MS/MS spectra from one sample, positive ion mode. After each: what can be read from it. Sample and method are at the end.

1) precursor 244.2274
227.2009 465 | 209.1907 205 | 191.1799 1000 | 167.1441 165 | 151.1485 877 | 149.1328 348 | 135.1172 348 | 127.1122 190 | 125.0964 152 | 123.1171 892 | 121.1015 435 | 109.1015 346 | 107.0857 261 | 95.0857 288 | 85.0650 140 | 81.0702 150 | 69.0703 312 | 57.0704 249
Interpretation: The ion is C14H30NO2+. Estimated probability 1.00. Retention 5.2 min.
Fragment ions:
57.0704: C4H9+
69.0703: C5H9+
81.0702: C6H9+
85.0650: C5H9O+
95.0857: C7H11+
107.0857: C8H11+
109.1015: C8H13+
121.1015: C9H13+
123.1171: C9H15+
125.0964: C8H13O+
127.1122: C8H15O+
149.1328: C11H17+
151.1485: C11H19+
167.1441: C11H19O+
191.1799: C14H23+
209.1907: C14H25O+
227.2009: C14H27O2+

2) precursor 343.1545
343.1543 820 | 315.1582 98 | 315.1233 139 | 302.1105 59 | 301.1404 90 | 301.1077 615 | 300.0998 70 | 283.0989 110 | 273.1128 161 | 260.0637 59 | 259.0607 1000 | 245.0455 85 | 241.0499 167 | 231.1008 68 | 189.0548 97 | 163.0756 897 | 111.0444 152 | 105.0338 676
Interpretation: The ion is C20H23O5+. Estimated probability 1.00. Retention 5.2 min.
Fragment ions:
105.0338: C7H5O+
111.0444: C6H7O2+
163.0756: C10H11O2+
189.0548: C11H9O3+
241.0499: C14H9O4+
245.0455: C13H9O5+
259.0607: C14H11O5+
273.1128: C16H17O4+
301.1077: C17H17O5+
315.1233: C18H19O5+
343.1543: C20H23O5+ precursor

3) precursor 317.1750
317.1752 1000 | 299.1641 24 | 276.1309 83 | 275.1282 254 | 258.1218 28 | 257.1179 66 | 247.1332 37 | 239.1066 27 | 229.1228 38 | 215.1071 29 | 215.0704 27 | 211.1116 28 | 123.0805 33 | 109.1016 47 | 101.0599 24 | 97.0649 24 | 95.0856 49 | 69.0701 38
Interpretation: C19H25O4+; most likely C19H24O4 as [M+H]+. No structure assigned. Estimated probability 0.95. Retention 5.2 min.
Fragment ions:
69.0701: C5H9+
95.0856: C7H11+
97.0649: C6H9O+
101.0599: C5H9O2+
109.1016: C8H13+
211.1116: C15H15O+
215.0704: C13H11O3+
215.1071: C14H15O2+
229.1228: C15H17O2+
239.1066: C16H15O2+
247.1332: C15H19O3+
257.1179: C16H17O3+
275.1282: C16H19O4+
299.1641: C19H23O3+
317.1752: C19H25O4+ precursor

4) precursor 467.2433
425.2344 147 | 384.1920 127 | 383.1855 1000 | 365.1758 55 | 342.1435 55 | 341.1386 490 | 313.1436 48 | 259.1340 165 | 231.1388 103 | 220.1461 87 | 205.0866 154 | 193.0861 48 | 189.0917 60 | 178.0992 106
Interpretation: The ion is C28H35O6+. Estimated probability 0.91. Retention 5.2 min.
Fragment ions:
178.0992: C11H14O2+•
189.0917: C12H13O2+
193.0861: C11H13O3+
205.0866: C12H13O3+
231.1388: C15H19O2+
259.1340: C16H19O3+
313.1436: C19H21O4+
341.1386: C20H21O5+
365.1758: C23H25O4+
383.1855: C23H27O5+
425.2344: C26H33O5+

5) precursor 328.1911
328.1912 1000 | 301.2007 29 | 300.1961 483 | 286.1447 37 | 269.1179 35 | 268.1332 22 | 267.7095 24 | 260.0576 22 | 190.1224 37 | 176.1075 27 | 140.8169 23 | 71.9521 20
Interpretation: The ion is C20H26NO3+. Estimated probability 0.99. Retention 5.2 min.
Fragment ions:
176.1075: C11H14NO+
190.1224: C12H16NO+
268.1332: C17H18NO2+
269.1179: C17H17O3+
286.1447: C17H20NO3+
300.1961: C19H26NO2+
328.1912: C20H26NO3+ precursor

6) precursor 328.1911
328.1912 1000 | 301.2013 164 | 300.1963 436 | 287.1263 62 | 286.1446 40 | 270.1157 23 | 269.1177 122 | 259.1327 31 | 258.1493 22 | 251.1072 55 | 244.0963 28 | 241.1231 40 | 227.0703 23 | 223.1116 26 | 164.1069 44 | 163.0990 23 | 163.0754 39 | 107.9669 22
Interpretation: The ion is C20H26NO3+. Estimated probability 0.99. Retention 5.2 min.
Fragment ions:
163.0754: C10H11O2+
164.1069: C10H14NO+
223.1116: C16H15O+
227.0703: C14H11O3+
241.1231: C16H17O2+
251.1072: C17H15O2+
258.1493: C16H20NO2+
259.1327: C16H19O3+
269.1177: C17H17O3+
286.1446: C17H20NO3+
300.1963: C19H26NO2+
328.1912: C20H26NO3+ precursor

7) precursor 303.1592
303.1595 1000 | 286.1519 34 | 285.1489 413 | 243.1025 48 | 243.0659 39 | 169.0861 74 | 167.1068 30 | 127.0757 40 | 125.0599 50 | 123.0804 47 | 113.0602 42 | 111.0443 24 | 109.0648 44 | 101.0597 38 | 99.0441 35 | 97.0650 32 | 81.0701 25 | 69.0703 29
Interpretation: The ion is C18H23O4+. Estimated probability 0.92. Retention 5.3 min.
Fragment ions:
69.0703: C5H9+
81.0701: C6H9+
97.0650: C6H9O+
99.0441: C5H7O2+
101.0597: C5H9O2+
109.0648: C7H9O+
111.0443: C6H7O2+
113.0602: C6H9O2+
125.0599: C7H9O2+
127.0757: C7H11O2+
167.1068: C10H15O2+
169.0861: C9H13O3+
243.1025: C15H15O3+
285.1489: C18H21O3+
303.1595: C18H23O4+ precursor

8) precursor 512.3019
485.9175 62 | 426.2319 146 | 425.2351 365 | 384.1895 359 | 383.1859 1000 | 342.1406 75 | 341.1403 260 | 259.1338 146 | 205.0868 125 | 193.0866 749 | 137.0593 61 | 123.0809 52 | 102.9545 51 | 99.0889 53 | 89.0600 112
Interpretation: The ion is C30H42NO6+. Estimated probability 0.90. Retention 5.3 min.
Fragment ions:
137.0593: C8H9O2+
193.0866: C11H13O3+
205.0868: C12H13O3+
259.1338: C16H19O3+
341.1403: C20H21O5+
383.1859: C23H27O5+
425.2351: C29H31NO2+•

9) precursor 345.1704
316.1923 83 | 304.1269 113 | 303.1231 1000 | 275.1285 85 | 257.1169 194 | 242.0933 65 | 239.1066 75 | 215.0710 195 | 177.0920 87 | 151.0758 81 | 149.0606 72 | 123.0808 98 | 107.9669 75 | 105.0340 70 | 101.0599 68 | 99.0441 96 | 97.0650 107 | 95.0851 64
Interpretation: C20H25O5+; most likely C20H24O5 as [M+H]+. No structure assigned. Estimated probability 0.91. Retention 5.3 min.
Fragment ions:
95.0851: C7H11+
97.0650: C6H9O+
99.0441: C5H7O2+
101.0599: C5H9O2+
105.0340: C7H5O+
149.0606: C9H9O2+
151.0758: C9H11O2+
177.0920: C11H13O2+
215.0710: C13H11O3+
239.1066: C16H15O2+
257.1169: C16H17O3+
275.1285: C16H19O4+
303.1231: C17H19O5+

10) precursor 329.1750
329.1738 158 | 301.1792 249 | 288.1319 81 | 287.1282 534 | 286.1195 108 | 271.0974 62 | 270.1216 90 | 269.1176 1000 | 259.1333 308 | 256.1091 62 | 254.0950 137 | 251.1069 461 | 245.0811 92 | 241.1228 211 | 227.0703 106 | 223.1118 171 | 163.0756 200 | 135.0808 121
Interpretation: The ion is C20H25O4+. Estimated probability 1.00. Retention 5.3 min.
Fragment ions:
135.0808: C9H11O+
163.0756: C10H11O2+
223.1118: C16H15O+
227.0703: C14H11O3+
241.1228: C16H17O2+
245.0811: C14H13O4+
251.1069: C17H15O2+
254.0950: C16H14O3+•
259.1333: C16H19O3+
269.1176: C17H17O3+
271.0974: C16H15O4+
287.1282: C17H19O4+
329.1738: C20H25O4+ precursor

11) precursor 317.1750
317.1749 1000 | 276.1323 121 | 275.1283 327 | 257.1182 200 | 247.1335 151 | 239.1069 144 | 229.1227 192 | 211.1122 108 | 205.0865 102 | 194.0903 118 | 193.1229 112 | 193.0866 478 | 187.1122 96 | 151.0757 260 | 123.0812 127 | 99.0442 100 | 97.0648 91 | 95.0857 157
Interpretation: C19H25O4+; most likely C19H24O4 as [M+H]+. No structure assigned. Estimated probability 0.96. Retention 5.3 min.
Fragment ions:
95.0857: C7H11+
97.0648: C6H9O+
99.0442: C5H7O2+
151.0757: C9H11O2+
187.1122: C13H15O+
193.0866: C11H13O3+
193.1229: C12H17O2+
205.0865: C12H13O3+
211.1122: C15H15O+
229.1227: C15H17O2+
239.1069: C16H15O2+
247.1335: C15H19O3+
257.1182: C16H17O3+
275.1283: C16H19O4+
317.1749: C19H25O4+ precursor

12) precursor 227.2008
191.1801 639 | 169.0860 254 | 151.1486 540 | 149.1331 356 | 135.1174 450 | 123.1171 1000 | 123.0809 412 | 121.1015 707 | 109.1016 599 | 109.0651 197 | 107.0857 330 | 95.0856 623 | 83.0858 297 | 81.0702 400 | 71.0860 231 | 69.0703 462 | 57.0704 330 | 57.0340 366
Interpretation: C14H27O2+; most likely C14H26O2 as [M+H]+. No structure assigned. Estimated probability 0.93. Retention 5.3 min.
Fragment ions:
57.0340: C3H5O+
57.0704: C4H9+
69.0703: C5H9+
71.0860: C5H11+
81.0702: C6H9+
83.0858: C6H11+
95.0856: C7H11+
107.0857: C8H11+
109.0651: C7H9O+
109.1016: C8H13+
121.1015: C9H13+
123.1171: C9H15+
149.1331: C11H17+
151.1486: C11H19+
191.1801: C14H23+

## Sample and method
Organism or sample type: Homo sapiens
Instrument: Q Exactive
Preparation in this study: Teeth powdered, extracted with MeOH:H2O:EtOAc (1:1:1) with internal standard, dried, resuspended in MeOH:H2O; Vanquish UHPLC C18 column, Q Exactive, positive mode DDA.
Treatment: peroxymonosulfate bleaching
Method: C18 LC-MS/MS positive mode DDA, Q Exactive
Material: tooth crown (enamel and dentin)
Data set: phase 3 300 human teeth samples
Accession: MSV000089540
